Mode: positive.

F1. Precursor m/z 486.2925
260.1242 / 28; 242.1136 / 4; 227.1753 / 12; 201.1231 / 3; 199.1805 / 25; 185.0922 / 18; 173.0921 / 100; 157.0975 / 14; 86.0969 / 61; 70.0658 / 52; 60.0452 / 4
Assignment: Composition C22H40N5O7+; not identified further. Likely class: Polypeptides. tR 2.8 min.

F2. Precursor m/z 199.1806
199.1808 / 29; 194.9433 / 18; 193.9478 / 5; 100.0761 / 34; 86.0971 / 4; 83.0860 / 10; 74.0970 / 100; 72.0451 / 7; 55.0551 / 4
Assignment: Composition C11H23N2O+; not identified further. Likely class: Organic carbonic acids and derivatives. tR 2.8 min.

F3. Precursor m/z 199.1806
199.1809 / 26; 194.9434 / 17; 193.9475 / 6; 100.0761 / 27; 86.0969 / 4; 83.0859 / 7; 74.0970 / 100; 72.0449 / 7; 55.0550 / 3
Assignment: Composition C11H23N2O+; not identified further. Likely class: Organic carbonic acids and derivatives. tR 2.9 min.

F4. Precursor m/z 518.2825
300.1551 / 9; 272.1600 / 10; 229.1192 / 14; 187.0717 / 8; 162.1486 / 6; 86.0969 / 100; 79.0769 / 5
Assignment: No annotation. tR 2.8 min.

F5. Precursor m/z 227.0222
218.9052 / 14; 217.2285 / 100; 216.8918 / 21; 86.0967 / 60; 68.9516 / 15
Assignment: Unassigned. tR 2.8 min.

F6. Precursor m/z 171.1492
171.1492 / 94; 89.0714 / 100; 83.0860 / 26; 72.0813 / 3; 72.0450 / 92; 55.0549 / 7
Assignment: Ion C9H19N2O+, likely [M+H]+ of C9H18N2O; structure open. tR 2.8 min.
Chance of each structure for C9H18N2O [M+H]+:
- 0.28 3-Cyclohexyl-1,1-dimethylurea, CN(C)C(=O)NC1CCCCC1
- 0.72 not listed

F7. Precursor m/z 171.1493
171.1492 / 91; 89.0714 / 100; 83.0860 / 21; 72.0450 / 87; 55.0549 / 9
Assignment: Ion C9H19N2O+, likely [M+H]+ of C9H18N2O; structure open. tR 2.9 min.
Chance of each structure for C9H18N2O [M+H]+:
- 0.28 3-Cyclohexyl-1,1-dimethylurea, CN(C)C(=O)NC1CCCCC1
- 0.72 not listed

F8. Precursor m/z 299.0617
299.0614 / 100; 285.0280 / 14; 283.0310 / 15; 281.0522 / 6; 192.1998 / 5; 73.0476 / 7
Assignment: No annotation. tR 2.8 min.

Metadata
Species: Fischerella muscicola PCC 7414
Mass spectrometer: Q Exactive HF
Preparation in this study: Shaking flask cultures centrifuged; supernatant extracted by SPE, cell pellet extracted with 80% methanol; Q Exactive HF non-targeted LC-MS/MS.
Study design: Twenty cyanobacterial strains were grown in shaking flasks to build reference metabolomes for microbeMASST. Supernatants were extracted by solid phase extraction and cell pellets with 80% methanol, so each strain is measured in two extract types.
Extract: solid phase extraction
Setting: shaking flask culture
Material: culture supernatant
Study: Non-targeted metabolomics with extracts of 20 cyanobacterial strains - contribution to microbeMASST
